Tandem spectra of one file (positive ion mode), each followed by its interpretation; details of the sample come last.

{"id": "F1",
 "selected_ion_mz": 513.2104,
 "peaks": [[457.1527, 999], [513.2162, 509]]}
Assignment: No confident match or formula. Observed at 111 s.

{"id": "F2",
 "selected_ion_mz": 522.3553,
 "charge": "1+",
 "peaks": [[86.0974, 16, "C5H12N+"], [104.1076, 74, "C5H14NO+"], [124.9996, 25, "C2H6O4P+"], [184.0733, 380, "C5H15NO4P+"], [339.2901, 21, "C21H39O3+"], [504.3450, 164, "C26H51NO6P+ (H2O lost)"], [522.3547, 999, "precursor"]]}
Assignment: Lipid: LPC 18:1 (C26H52NO7P, [M+H]+). Double-bond position and branching are not determined. Observed at 102 s.

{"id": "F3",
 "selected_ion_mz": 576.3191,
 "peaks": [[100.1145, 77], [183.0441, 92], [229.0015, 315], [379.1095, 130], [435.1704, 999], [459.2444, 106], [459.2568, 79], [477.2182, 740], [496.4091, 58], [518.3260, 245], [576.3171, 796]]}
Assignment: Unassigned. Observed at 93 s.

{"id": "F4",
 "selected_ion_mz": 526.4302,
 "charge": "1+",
 "peaks": [[89.0611, 50], [133.0853, 111], [177.1133, 54], [221.1378, 20], [223.0492, 32], [283.1776, 23], [327.2029, 478, "C14H31O8+"], [397.0634, 24], [453.1205, 83], [509.1859, 173], [509.4058, 96, "C27H57O8+ (NH3 lost)"], [526.4322, 999, "precursor"]]}
Assignment: Ion C27H60NO8+, likely [M+NH4]+ of C27H56O8; structure open. Class: Organooxygen compounds. Estimated probability 0.92. Observed at 116 s.

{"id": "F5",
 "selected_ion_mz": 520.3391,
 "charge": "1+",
 "peaks": [[86.0976, 15, "C5H12N+"], [104.1078, 79, "C5H14NO+"], [124.9996, 22, "C2H6O4P+"], [184.0730, 337, "C5H15NO4P+"], [337.2748, 14, "C21H37O3+"], [502.3302, 135, "C26H49NO6P+ (H2O lost)"], [520.3391, 999, "precursor"]]}
Assignment: lysophosphatidylcholine; LPC 18:2; C26H50NO7P; [M+H]+. Observed at 83 s.

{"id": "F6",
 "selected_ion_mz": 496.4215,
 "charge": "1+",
 "peaks": [[89.0613, 67], [133.0860, 103], [177.1122, 50], [184.0743, 118], [195.1237, 22, "C8H19O5+"], [283.1759, 541, "C12H27O7+"], [479.3931, 179, "C26H55O7+ (NH3 lost)"], [496.4209, 999, "precursor"]]}
Assignment: Ion C26H58NO7+, likely [M+NH4]+ of C26H54O7; structure open. Estimated probability 0.97. Observed at 144 s.
Possible structures for C26H54O7 [M+NH4]+ (probability): 3,6,9,12,15,18-Hexaoxadotriacontan-1-ol, CCCCCCCCCCCCCCOCCOCCOCCOCCOCCOCCO 0.48; CCCCCCCCCCCCC(C)OCCOCCOCCOCCOCCOCCO (in silico) 0.05; other 0.47

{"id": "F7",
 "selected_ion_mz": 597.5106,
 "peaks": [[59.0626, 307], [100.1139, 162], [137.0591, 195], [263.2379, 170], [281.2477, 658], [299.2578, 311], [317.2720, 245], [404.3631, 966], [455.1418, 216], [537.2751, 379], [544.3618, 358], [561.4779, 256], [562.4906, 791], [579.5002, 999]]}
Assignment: Unassigned. Observed at 166 s.

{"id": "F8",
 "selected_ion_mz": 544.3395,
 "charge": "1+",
 "peaks": [[86.0969, 11, "C5H12N+"], [104.1081, 60, "C5H14NO+"], [125.0005, 16, "C2H6O4P+"], [184.0736, 275, "C5H15NO4P+"], [526.3287, 119, "C28H49NO6P+ (H2O lost)"], [544.3387, 999, "precursor"]]}
Assignment: Lipid: LPC 20:4 (C28H50NO7P, [M+H]+). The chain is known only by its carbons and double bonds. Observed at 78 s.

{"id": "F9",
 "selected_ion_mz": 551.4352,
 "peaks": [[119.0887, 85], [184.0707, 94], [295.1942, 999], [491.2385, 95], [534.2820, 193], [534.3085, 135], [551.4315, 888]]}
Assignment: No confident match or formula. Observed at 135 s.

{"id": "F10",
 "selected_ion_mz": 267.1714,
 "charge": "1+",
 "peaks": [[80.9751, 64], [98.9849, 999, "H4O4P+"], [155.0469, 176, "C4H12O4P+"], [211.1094, 173, "C8H20O4P+ (C4H8 lost)"], [267.1727, 208, "precursor"]]}
Assignment: C12H27O4P, seen as [M+H]+; assigned to Tributyl phosphate, CCCCOP(=O)(OCCCC)OCCCC. Class: Organic phosphoric acids and derivatives. Estimated probability 0.92. Observed at 71 s.
Possible structures for C12H27O4P [M+H]+ (probability): Tributyl phosphate, CCCCOP(=O)(OCCCC)OCCCC 0.92; other 0.08

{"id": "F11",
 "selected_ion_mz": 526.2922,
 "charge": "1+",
 "peaks": [[131.0850, 10, "C10H11+"], [311.2388, 14, "C22H31O+"], [354.2769, 15], [385.2731, 253, "C25H37O3+"], [427.2017, 17, "C25H32O4P+ (C2H13NO3 lost)"], [467.2711, 21], [508.2859, 128, "C27H43NO6P+ (H2O lost)"], [526.2923, 999, "precursor"]]}
Assignment: Fragments are those of a lysophosphatidylethanolamine. Mass fits LPE 22:6, C27H44NO7P, as [M+H]+. The chain is known only by its carbons and double bonds. Observed at 81 s.

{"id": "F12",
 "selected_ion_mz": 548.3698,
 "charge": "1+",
 "peaks": [[104.1078, 102, "C5H14NO+"], [119.0864, 70, "C9H11+"], [184.0732, 204, "C5H15NO4P+"], [263.1295, 26, "C15H19O4+"], [313.1187, 17], [397.2031, 23], [407.3172, 26, "C25H43O4+"], [447.1902, 22], [489.2387, 239], [492.2806, 25], [503.2556, 34], [530.3585, 80, "C28H53NO6P+ (H2O lost)"], [531.2722, 219], [548.3686, 999, "precursor"]]}
Assignment: Level 3: LPC 20:2 | C28H54NO7P | [M+H]+. Observed at 114 s.

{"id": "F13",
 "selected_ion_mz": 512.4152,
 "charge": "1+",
 "peaks": [[89.0605, 66, "C4H9O2+"], [133.0865, 102, "C6H13O3+"], [177.1123, 45, "C8H17O4+"], [221.1396, 23, "C10H21O5+"], [239.1502, 31, "C10H23O6+"], [327.2025, 443, "C14H31O8+"], [413.2169, 22], [495.3901, 121, "C26H55O8+ (NH3 lost)"], [512.4176, 999, "precursor"]]}
Assignment: Ion C26H58NO8+, likely [M+NH4]+ of C26H54O8; structure open. Estimated probability 0.97. Observed at 93 s.
Possible structures for C26H54O8 [M+NH4]+ (probability): Dodecylheptaglycol, CCCCCCCCCCCCOCCOCCOCCOCCOCCOCCOCCO 0.18; CCCCCCCCCCC(C)OCCOCCOCCOCCOCCOCCOCCO (in silico) 0.07; CCCCCCCC(CCCC)OCCOCCOCCOCCOCCOCCOCCO 0.06; other 0.69

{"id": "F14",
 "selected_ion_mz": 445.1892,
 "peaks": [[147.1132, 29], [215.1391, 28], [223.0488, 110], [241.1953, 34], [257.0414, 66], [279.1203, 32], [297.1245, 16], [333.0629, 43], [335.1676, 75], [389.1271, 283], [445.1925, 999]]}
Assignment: Not annotated. Observed at 101 s.

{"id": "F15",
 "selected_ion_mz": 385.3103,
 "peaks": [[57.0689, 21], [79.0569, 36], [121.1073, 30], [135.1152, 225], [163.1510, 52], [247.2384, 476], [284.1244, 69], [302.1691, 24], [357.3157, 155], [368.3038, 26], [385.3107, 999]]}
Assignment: No confident match or formula. Observed at 151 s.

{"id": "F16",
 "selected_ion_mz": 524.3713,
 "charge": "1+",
 "peaks": [[86.0977, 25], [104.1076, 118, "C5H14NO+"], [124.9997, 37, "C2H6O4P+"], [184.0730, 433, "C5H15NO4P+"], [258.1110, 20, "C8H21NO6P+"], [341.3047, 45, "C21H41O3+"], [447.2875, 19, "C23H44O6P+ (C3H11NO lost)"], [506.3610, 296, "C26H53NO6P+ (H2O lost)"], [524.3698, 999, "precursor"]]}
Assignment: Lipid: LPC 18:0 (C26H54NO7P, [M+H]+). Observed at 139 s.

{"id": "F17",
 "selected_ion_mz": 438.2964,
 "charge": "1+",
 "peaks": [[89.0589, 40], [100.1142, 39], [133.0889, 33], [177.1086, 38], [239.1483, 205], [266.2844, 314, "C18H36N+"], [284.2949, 186, "C18H38NO+"], [364.2546, 52], [385.1991, 161], [395.2384, 37], [420.2867, 183, "C21H43NO5P+ (H2O lost)"], [421.1781, 30], [421.3465, 133], [438.2965, 999, "precursor"]]}
Assignment: Lipid LPE O-16:1 (C21H44NO6P, [M+H]+); chains and positions are not fixed. Estimated probability 0.91. Observed at 118 s.

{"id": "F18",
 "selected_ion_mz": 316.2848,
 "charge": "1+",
 "peaks": [[81.0711, 52], [141.1275, 78, "C9H17O+"], [245.2302, 142], [253.2537, 47, "C17H33O+ (CH5NO2 lost)"], [263.2410, 151], [281.2479, 999, "C18H33O2+ (H2O + NH3 lost)"], [299.2591, 438, "C18H35O3+ (NH3 lost)"], [316.2826, 96, "precursor"]]}
Assignment: Ion C18H38NO3+, likely [M+NH4]+ of C18H34O3; structure open. Estimated probability 0.98. Observed at 63 s.
Possible structures for C18H34O3 [M+NH4]+ (probability): 10-Oxooctadecanoic acid, CCCCCCCCC(=O)CCCCCCCCC(=O)O 0.19; FA 18:1+1O, CCCCCCCCC1OC1CCCCCCCC(=O)O 0.13; 9-Oxooctadecanoic acid, CCCCCCCCCC(=O)CCCCCCCC(=O)O 0.10; 8-oxo-octadecanoic acid, CCCCCCCCCCC(=O)CCCCCCC(=O)O 0.03; 12-Oxooctadecanoic acid, CCCCCCC(=O)CCCCCCCCCCC(=O)O 0.03; other 0.52

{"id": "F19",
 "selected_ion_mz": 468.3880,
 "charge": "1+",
 "peaks": [[89.0604, 80], [133.0857, 123], [177.1125, 76], [283.1753, 590, "C12H27O7+"], [372.2301, 31], [451.3634, 299, "C24H51O7+ (NH3 lost)"], [468.3899, 999, "precursor"]]}
Assignment: Ion C24H54NO7+, likely [M+NH4]+ of C24H50O7; structure open. Class: Organooxygen compounds. Estimated probability 0.98. Observed at 99 s.
Possible structures for C24H50O7 [M+NH4]+ (probability): Hexaethylene glycol monododecyl ether, CCCCCCCCCCCCOCCOCCOCCOCCOCCOCCO 0.45; CCCCCCCCCCC(C)OCCOCCOCCOCCOCCOCCO (in silico) 0.04; CCCCCCCC(CCCC)OCCOCCOCCOCCOCCOCCO 0.03; other 0.48

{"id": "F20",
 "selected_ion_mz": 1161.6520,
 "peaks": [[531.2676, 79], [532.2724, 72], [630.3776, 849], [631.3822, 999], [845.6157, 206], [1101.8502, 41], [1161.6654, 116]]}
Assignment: No annotation. Observed at 130 s.

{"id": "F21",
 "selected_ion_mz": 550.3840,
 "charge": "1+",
 "peaks": [[104.1065, 31, "C5H14NO+"], [119.0858, 31, "C9H11+"], [120.0888, 18], [121.0948, 9], [133.0606, 9], [184.0740, 196, "C5H15NO4P+"], [263.1237, 14], [398.2096, 11], [399.2149, 9], [413.1956, 13], [435.1699, 10], [532.3716, 81], [533.2780, 201], [550.3874, 999, "precursor"]]}
Assignment: Fragments are those of a lysophosphatidylcholine. Mass fits LPC 20:1, C28H56NO7P, as [M+H]+. Double-bond position and branching are not determined. Observed at 149 s.

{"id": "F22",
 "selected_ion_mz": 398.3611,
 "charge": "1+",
 "peaks": [[83.0849, 91, "C6H11+"], [100.1124, 999, "C6H14N+"], [119.0866, 162, "C9H11+"], [120.0877, 84], [132.1377, 140, "C7H18NO+"], [263.1296, 115], [264.1313, 162], [338.2048, 58], [339.1803, 45], [339.2641, 58], [398.3625, 736, "precursor"]]}
Assignment: Composition C24H48NO3+; not identified further. Estimated probability 0.98. Observed at 61 s.

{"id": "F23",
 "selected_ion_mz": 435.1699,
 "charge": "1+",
 "peaks": [[83.0469, 24], [117.0104, 64], [129.0108, 29], [135.0175, 32], [147.0220, 73], [159.0216, 25, "C6H8O3P+"], [165.0317, 153, "C5H10O4P+"], [183.0406, 260], [198.9917, 24, "C4H9O5P2+"], [229.0025, 576, "C5H11O6P2+"], [379.1097, 88, "C15H25O7P2+ (C4H8 lost)"], [417.1524, 57], [435.1696, 999, "precursor"]]}
Assignment: Ion C19H33O7P2+, likely [M+H]+ of C19H32O7P2; structure open. Class: Benzene and substituted derivatives. Estimated probability 0.94. Observed at 111 s.
Possible structures for C19H32O7P2 [M+H]+ (probability): CC(C)(C)c1ccc(OP2OCC(CO)(COP(O)O)CO2)c(C(C)(C)C)c1 (in silico) 0.20; other 0.80

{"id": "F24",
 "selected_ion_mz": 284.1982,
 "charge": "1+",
 "peaks": [[80.9758, 46], [98.9851, 999, "H4O4P+"], [155.0469, 297, "C4H12O4P+"], [211.1091, 299, "C8H20O4P+ (C4H11N lost)"], [267.1725, 625, "C12H28O4P+ (NH3 lost)"]]}
Assignment: C12H27O4P, seen as [M+NH4]+; assigned to Tributyl phosphate, CCCCOP(=O)(OCCCC)OCCCC. Class: Organic phosphoric acids and derivatives. Estimated probability 0.96. Observed at 66 s.
Possible structures for C12H27O4P [M+NH4]+ (probability): Tributyl phosphate, CCCCOP(=O)(OCCCC)OCCCC 0.96; other 0.04

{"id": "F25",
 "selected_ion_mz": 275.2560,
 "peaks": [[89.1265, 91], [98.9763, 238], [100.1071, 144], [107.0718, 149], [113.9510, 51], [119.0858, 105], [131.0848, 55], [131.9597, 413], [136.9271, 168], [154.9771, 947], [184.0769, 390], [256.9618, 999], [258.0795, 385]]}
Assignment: Not annotated. Observed at 116 s.

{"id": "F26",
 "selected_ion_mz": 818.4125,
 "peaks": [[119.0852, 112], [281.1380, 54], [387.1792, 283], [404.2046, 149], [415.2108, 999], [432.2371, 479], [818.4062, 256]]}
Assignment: Unknown. Observed at 35 s.

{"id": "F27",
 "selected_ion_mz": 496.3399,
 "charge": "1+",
 "peaks": [[86.0973, 16, "C5H12N+"], [104.1078, 74, "C5H14NO+"], [124.9999, 21, "C2H6O4P+"], [184.0733, 354, "C5H15NO4P+"], [313.2741, 23, "C19H37O3+"], [478.3291, 138, "C24H49NO6P+ (H2O lost)"], [496.3395, 999, "precursor"]]}
Assignment: LPC 16:0, C24H50NO7P, [M+H]+; lysophosphatidylcholine by its class-specific fragments. The spectrum gives chain length, not branching or attachment site. Observed at 102 s.

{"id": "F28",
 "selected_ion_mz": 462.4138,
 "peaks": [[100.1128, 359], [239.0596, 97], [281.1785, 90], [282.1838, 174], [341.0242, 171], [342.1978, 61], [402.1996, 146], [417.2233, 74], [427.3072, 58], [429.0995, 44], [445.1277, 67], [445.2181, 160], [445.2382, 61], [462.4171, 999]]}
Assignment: Not annotated. Observed at 108 s.

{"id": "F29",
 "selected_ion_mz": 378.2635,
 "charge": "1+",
 "peaks": [[83.0863, 119, "C6H11+"], [100.1128, 999, "C6H14N+"], [279.0926, 122], [378.2635, 637, "precursor"]]}
Assignment: Ion C22H36NO4+, likely [M+H]+ of C22H35NO4; structure open. Class: Benzene and substituted derivatives. Estimated probability 0.94. Observed at 64 s.

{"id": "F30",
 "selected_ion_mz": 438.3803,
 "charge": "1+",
 "peaks": [[89.0608, 156], [133.0879, 160], [155.0098, 42], [177.1115, 67], [195.1246, 71], [239.1491, 790, "C10H23O6+"], [295.1925, 51], [296.2003, 80], [377.2031, 59], [378.2020, 251], [385.1988, 54], [421.2674, 85], [421.3517, 832, "C23H49O6+ (NH3 lost)"], [438.3782, 999, "precursor"]]}
Assignment: Ion C23H52NO6+, likely [M+NH4]+ of C23H48O6; structure open. Class: Organooxygen compounds. Estimated probability 0.97. Observed at 129 s.
Possible structures for C23H48O6 [M+NH4]+ (probability): 2-[2-[2-[2-(2-tridecoxyethoxy)ethoxy]ethoxy]ethoxy]ethanol, CCCCCCCCCCCCCOCCOCCOCCOCCOCCO 0.30; other 0.70

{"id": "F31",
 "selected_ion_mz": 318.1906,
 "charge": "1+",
 "peaks": [[55.0207, 181], [113.0600, 999, "C6H9O2+"], [301.1645, 308, "C15H25O6+ (NH3 lost)"], [318.1908, 304, "precursor"]]}
Assignment: Level 4: C15H28NO6+. Observed at 35 s.

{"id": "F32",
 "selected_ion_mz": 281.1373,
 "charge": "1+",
 "peaks": [[69.0357, 144], [83.0501, 41, "C5H7O+"], [85.0296, 71, "C4H5O2+"], [91.0561, 101], [105.0707, 68, "C8H9+"], [107.0865, 354, "C8H11+"], [111.0446, 42, "C6H7O2+"], [119.0850, 67, "C9H11+"], [129.0554, 110, "C6H9O3+"], [133.0653, 226, "C9H9O+"], [135.0811, 999, "C9H11O+"], [147.0657, 129, "C6H11O4+"], [281.1390, 827, "precursor"]]}
Assignment: Composition C15H21O5+; not identified further. Estimated probability 0.99. Observed at 45 s.

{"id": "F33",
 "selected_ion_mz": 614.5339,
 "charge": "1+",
 "peaks": [[245.2275, 155, "C18H29+"], [263.2373, 281, "C18H31O+"], [281.2474, 999, "C18H33O2+"], [299.2583, 270, "C18H35O3+"], [317.2687, 682, "C18H37O4+"], [561.4813, 95], [579.4939, 250], [597.5065, 255, "C36H69O6+ (NH3 lost)"], [614.5317, 270, "precursor"]]}
Assignment: Ion C36H72NO6+, likely [M+NH4]+ of C36H68O6; structure open. Estimated probability 0.91. Observed at 168 s.

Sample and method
Source: Homo sapiens
Study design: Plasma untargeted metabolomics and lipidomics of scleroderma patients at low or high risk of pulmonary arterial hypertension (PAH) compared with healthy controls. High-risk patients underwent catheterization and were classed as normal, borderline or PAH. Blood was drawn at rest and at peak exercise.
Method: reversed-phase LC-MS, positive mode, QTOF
Material: plasma
Clinical group: scleroderma, low risk of PAH
Treatment: peak exercise
Data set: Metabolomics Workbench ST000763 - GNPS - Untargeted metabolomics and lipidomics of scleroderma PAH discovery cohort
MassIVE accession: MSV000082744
